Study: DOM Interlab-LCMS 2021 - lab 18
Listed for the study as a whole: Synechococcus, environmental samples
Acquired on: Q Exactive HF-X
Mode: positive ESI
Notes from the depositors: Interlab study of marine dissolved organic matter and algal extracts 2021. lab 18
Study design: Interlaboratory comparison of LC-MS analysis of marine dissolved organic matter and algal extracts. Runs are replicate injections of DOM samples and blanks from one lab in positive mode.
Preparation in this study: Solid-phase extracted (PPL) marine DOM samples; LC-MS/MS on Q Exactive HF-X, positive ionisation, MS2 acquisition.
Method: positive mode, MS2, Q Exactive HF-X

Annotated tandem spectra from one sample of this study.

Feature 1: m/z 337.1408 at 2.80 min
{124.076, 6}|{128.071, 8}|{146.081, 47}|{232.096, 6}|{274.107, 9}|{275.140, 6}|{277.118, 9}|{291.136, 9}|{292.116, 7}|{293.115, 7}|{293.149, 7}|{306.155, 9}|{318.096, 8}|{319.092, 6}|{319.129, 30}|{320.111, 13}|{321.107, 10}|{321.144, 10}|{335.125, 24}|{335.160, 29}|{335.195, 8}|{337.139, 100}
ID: Composition C16H21N2O6+; not identified further.
Peak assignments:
- 337.139 C16H21N2O6+ precursor
- 319.129 C16H19N2O5+ (H2O lost)
- 293.149 C15H21N2O4+ (CO2 lost)
- 293.115 C14H17N2O5+ (C2H4O lost)
- 291.136 C15H19N2O4+ (CH2O2 lost)
- 277.118 C14H17N2O4+ (C2H4O2 lost)
- 275.140 C15H19N2O3+ (CH2O3 lost)
- 232.096 C13H14NO3+ (C3H7NO3 lost)
- 146.081 C6H12NO3+ (C10H9NO3 lost)
- 128.071 C6H10NO2+
- 124.076 C7H10NO+

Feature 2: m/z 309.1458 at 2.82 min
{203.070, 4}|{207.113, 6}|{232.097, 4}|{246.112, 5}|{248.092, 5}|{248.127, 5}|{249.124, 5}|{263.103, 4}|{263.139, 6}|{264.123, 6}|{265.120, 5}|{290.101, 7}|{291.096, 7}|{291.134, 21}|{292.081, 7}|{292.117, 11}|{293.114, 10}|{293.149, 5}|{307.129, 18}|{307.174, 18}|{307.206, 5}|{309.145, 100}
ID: Composition C15H21N2O5+; not identified further.
Peak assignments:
- 309.145 C15H21N2O5+ precursor
- 293.114 C14H17N2O5+ (CH4 lost)
- 291.134 C15H19N2O4+ (H2O lost)
- 265.120 C13H17N2O4+ (C2H4O lost)
- 264.123 C14H18NO4+ (CH3NO lost)
- 263.139 C14H19N2O3+ (CH2O2 lost)
- 263.103 C13H15N2O4+ (C2H6O lost)
- 249.124 C13H17N2O3+ (C2H4O2 lost)
- 248.092 C13H14NO4+ (C2H7NO lost)
- 246.112 C14H16NO3+ (CH5NO2 lost)
- 232.097 C13H14NO3+ (C2H7NO2 lost)
- 207.113 C11H15N2O2+ (C4H6O3 lost)
- 203.070 C12H11O3+ (C3H10N2O2 lost)

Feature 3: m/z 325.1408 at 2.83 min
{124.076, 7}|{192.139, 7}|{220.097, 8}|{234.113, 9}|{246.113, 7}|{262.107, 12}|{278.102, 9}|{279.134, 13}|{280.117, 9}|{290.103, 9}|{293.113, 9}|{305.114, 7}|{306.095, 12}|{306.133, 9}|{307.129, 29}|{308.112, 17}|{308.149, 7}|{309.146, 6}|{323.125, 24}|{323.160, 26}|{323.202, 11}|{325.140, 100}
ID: Composition C15H21N2O6+; not identified further.
Peak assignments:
- 325.140 C15H21N2O6+ precursor
- 307.129 C15H19N2O5+ (H2O lost)
- 293.113 C14H17N2O5+ (CH4O lost)
- 290.103 C15H16NO5+ (H2O + NH3 lost)
- 280.117 C14H18NO5+ (CH3NO lost)
- 279.134 C14H19N2O4+ (CH2O2 lost)
- 278.102 C14H16NO5+ (CH5NO lost)
- 262.107 C14H16NO4+ (CH5NO2 lost)
- 246.113 C14H16NO3+ (CH5NO3 lost)
- 234.113 C13H16NO3+ (C2H5NO3 lost)
- 220.097 C12H14NO3+ (C3H7NO3 lost)
- 192.139 C12H18NO+ (C3H3NO5 lost)
- 124.076 C7H10NO+

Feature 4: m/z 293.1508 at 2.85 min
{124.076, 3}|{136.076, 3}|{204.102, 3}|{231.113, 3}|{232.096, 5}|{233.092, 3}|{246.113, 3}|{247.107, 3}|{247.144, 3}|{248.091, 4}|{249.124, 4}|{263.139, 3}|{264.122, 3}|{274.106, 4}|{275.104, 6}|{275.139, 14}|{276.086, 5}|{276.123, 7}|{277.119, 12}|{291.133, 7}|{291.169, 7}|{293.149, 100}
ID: Composition C15H21N2O4+; not identified further.
Peak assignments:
- 293.149 C15H21N2O4+ precursor
- 277.119 C14H17N2O4+ (CH4 lost)
- 276.123 C15H18NO4+ (NH3 lost)
- 275.139 C15H19N2O3+ (H2O lost)
- 263.139 C14H19N2O3+ (CH2O lost)
- 249.124 C13H17N2O3+ (C2H4O lost)
- 248.091 C13H14NO4+ (C2H7N lost)
- 247.144 C14H19N2O2+ (CH2O2 lost)
- 247.107 C13H15N2O3+ (C2H6O lost)
- 246.113 C14H16NO3+ (CH5NO lost)
- 233.092 C12H13N2O3+ (C3H8O lost)
- 231.113 C13H15N2O2+ (C2H6O2 lost)
- 204.102 C12H14NO2+ (C3H7NO2 lost)
- 136.076 C8H10NO+ (C7H11NO3 lost)
- 124.076 C7H10NO+ (C8H11NO3 lost)

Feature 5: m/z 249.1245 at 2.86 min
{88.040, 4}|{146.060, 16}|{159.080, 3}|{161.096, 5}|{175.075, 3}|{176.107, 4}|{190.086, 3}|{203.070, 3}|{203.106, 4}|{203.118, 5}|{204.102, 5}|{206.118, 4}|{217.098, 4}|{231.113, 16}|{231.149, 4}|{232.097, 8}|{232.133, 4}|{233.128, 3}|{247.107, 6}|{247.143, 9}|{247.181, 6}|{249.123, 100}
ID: Composition C13H17N2O3+; not identified further.
Peak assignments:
- 249.123 C13H17N2O3+ precursor
- 232.097 C13H14NO3+ (NH3 lost)
- 231.113 C13H15N2O2+ (H2O lost)
- 217.098 C12H13N2O2+ (CH4O lost)
- 206.118 C12H16NO2+ (HNCO lost)
- 204.102 C12H14NO2+ (CH3NO lost)
- 203.118 C12H15N2O+ (CH2O2 lost)
- 203.070 C12H11O3+ (CH6N2 lost)
- 190.086 C11H12NO2+ (C2H5NO lost)
- 176.107 C11H14NO+ (C2H3NO2 lost)
- 175.075 C11H11O2+ (C2H6N2O lost)
- 161.096 C11H13O+ (C2H4N2O2 lost)
- 159.080 C11H11O+ (C2H6N2O2 lost)
- 146.060 C9H8NO+ (C4H9NO2 lost)
- 88.040 C3H6NO2+ (C10H11NO lost)

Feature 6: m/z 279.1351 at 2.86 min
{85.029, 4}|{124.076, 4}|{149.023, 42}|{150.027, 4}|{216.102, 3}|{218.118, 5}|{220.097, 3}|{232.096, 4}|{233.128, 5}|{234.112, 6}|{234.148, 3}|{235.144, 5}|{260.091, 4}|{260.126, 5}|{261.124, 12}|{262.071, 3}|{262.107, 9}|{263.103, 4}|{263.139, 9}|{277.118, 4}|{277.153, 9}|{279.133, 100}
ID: Composition C14H19N2O4+; not identified further.
Peak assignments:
- 279.133 C14H19N2O4+ precursor
- 263.103 C13H15N2O4+ (CH4 lost)
- 261.124 C14H17N2O3+ (H2O lost)
- 235.144 C13H19N2O2+ (CO2 lost)
- 234.112 C13H16NO3+ (CH3NO lost)
- 233.128 C13H17N2O2+ (CH2O2 lost)
- 232.096 C13H14NO3+ (CH5NO lost)
- 220.097 C12H14NO3+ (C2H5NO lost)
- 218.118 C13H16NO2+ (CH3NO2 lost)
- 216.102 C13H14NO2+ (CH5NO2 lost)
- 149.023 C8H5O3+ (C6H14N2O lost)
- 124.076 C7H10NO+ (C7H9NO3 lost)
- 85.029 C4H5O2+ (C10H14N2O2 lost)

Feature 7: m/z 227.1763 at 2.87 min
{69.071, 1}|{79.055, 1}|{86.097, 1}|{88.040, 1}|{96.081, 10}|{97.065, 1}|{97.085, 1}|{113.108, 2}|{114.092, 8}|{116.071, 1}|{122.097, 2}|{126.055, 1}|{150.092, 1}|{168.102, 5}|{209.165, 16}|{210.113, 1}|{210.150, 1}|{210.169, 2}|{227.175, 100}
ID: Composition C12H23N2O2+; not identified further.
Peak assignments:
- 227.175 C12H23N2O2+ precursor
- 209.165 C12H21N2O+ (H2O lost)
- 168.102 C9H14NO2+ (C3H9N lost)
- 150.092 C9H12NO+ (C3H11NO lost)
- 126.055 C6H8NO2+ (C6H15N lost)
- 122.097 C8H12N+ (C4H11NO2 lost)
- 116.071 C5H10NO2+ (C7H13N lost)
- 114.092 C6H12NO+ (C6H11NO lost)
- 113.108 C6H13N2+ (C6H10O2 lost)
- 96.081 C6H10N+ (C6H13NO2 lost)
- 88.040 C3H6NO2+ (C9H17N lost)
- 86.097 C5H12N+ (C7H11NO2 lost)
- 79.055 C6H7+ (C6H16N2O2 lost)
- 69.071 C5H9+ (C7H14N2O2 lost)

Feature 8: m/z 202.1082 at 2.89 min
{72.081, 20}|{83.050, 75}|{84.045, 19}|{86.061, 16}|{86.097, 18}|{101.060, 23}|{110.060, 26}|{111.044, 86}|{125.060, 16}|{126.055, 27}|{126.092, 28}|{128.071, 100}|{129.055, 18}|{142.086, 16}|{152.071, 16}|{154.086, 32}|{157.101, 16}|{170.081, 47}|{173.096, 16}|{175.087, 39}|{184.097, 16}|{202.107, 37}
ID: Composition C9H16NO4+; not identified further.
Peak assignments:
- 202.107 C9H16NO4+ precursor
- 184.097 C9H14NO3+ (H2O lost)
- 170.081 C8H12NO3+ (CH4O lost)
- 154.086 C8H12NO2+ (CH4O2 lost)
- 152.071 C8H10NO2+ (CH6O2 lost)
- 142.086 C7H12NO2+ (C2H4O2 lost)
- 129.055 C6H9O3+ (C3H7NO lost)
- 128.071 C6H10NO2+ (C3H6O2 lost)
- 126.092 C7H12NO+ (C2H4O3 lost)
- 126.055 C6H8NO2+ (C3H8O2 lost)
- 125.060 C7H9O2+ (C2H7NO2 lost)
- 111.044 C6H7O2+ (C3H9NO2 lost)
- 110.060 C6H8NO+ (C3H8O3 lost)
- 101.060 C5H9O2+ (C4H7NO2 lost)
- 86.097 C5H12N+ (C4H4O4 lost)
- 86.061 C4H8NO+ (C5H8O3 lost)
- 84.045 C4H6NO+ (C5H10O3 lost)
- 83.050 C5H7O+ (C4H9NO3 lost)
- 72.081 C4H10N+ (C5H6O4 lost)

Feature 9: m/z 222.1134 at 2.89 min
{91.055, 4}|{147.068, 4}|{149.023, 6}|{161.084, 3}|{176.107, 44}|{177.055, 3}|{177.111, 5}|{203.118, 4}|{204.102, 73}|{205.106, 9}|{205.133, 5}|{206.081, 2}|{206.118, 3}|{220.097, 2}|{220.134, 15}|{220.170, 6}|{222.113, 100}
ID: Ion C12H16NO3+, likely [M+H]+ of C12H15NO3; structure open.
Peak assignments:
- 222.113 C12H16NO3+ precursor
- 204.102 C12H14NO2+ (H2O lost)
- 177.055 C10H9O3+ (C2H7N lost)
- 176.107 C11H14NO+ (CH2O2 lost)
- 149.023 C8H5O3+ (C4H11N lost)
- 91.055 C7H7+ (C5H9NO3 lost)

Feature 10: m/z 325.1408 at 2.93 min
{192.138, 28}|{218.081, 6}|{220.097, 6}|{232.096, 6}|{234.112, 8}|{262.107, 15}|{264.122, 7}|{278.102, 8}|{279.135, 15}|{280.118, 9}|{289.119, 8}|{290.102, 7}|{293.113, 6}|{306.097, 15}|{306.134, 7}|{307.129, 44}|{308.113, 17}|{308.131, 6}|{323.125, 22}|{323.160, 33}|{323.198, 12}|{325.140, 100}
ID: Composition C15H21N2O6+; not identified further.
Peak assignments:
- 325.140 C15H21N2O6+ precursor
- 308.113 C15H18NO6+ (NH3 lost)
- 307.129 C15H19N2O5+ (H2O lost)
- 293.113 C14H17N2O5+ (CH4O lost)
- 290.102 C15H16NO5+ (H2O + NH3 lost)
- 289.119 C15H17N2O4+ (2 H2O lost)
- 280.118 C14H18NO5+ (CH3NO lost)
- 279.135 C14H19N2O4+ (CH2O2 lost)
- 278.102 C14H16NO5+ (CH5NO lost)
- 262.107 C14H16NO4+ (CH5NO2 lost)
- 220.097 C12H14NO3+ (C3H7NO3 lost)
- 218.081 C12H12NO3+ (C3H9NO3 lost)
- 192.138 C12H18NO+ (C3H3NO5 lost)

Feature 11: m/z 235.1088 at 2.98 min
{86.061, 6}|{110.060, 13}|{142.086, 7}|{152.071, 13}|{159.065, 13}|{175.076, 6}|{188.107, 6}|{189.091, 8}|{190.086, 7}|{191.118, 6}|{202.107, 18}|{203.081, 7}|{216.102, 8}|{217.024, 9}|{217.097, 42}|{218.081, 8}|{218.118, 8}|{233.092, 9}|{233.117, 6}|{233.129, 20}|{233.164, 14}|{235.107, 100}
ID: Composition C12H15N2O3+; not identified further.
Peak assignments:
- 235.107 C12H15N2O3+ precursor
- 218.081 C12H12NO3+ (NH3 lost)
- 217.097 C12H13N2O2+ (H2O lost)
- 203.081 C11H11N2O2+ (CH4O lost)
- 191.118 C11H15N2O+ (CO2 lost)
- 190.086 C11H12NO2+ (CH3NO lost)
- 175.076 C11H11O2+ (CH4N2O lost)
- 152.071 C8H10NO2+ (C4H5NO lost)
- 142.086 C7H12NO2+ (C5H3NO lost)
- 110.060 C6H8NO+ (C6H7NO2 lost)
- 86.061 C4H8NO+ (C8H7NO2 lost)

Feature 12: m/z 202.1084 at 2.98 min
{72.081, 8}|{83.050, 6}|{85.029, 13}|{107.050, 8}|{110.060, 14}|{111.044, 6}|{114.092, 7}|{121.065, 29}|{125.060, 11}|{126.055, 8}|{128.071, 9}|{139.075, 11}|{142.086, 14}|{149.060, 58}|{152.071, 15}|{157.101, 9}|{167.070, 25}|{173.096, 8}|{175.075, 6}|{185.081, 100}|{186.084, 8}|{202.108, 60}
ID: Composition C9H16NO4+; not identified further.
Peak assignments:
- 202.108 C9H16NO4+ precursor
- 185.081 C9H13O4+ (NH3 lost)
- 167.070 C9H11O3+ (H2O + NH3 lost)
- 152.071 C8H10NO2+ (CH6O2 lost)
- 149.060 C9H9O2+ (2 H2O + NH3 lost)
- 142.086 C7H12NO2+ (C2H4O2 lost)
- 139.075 C8H11O2+ (CH5NO2 lost)
- 128.071 C6H10NO2+ (C3H6O2 lost)
- 126.055 C6H8NO2+ (C3H8O2 lost)
- 125.060 C7H9O2+ (C2H7NO2 lost)
- 121.065 C8H9O+ (CH7NO3 lost)
- 114.092 C6H12NO+ (C3H4O3 lost)
- 111.044 C6H7O2+ (C3H9NO2 lost)
- 110.060 C6H8NO+ (C3H8O3 lost)
- 107.050 C7H7O+ (C2H9NO3 lost)
- 85.029 C4H5O2+ (C5H11NO2 lost)
- 83.050 C5H7O+ (C4H9NO3 lost)
- 72.081 C4H10N+ (C5H6O4 lost)
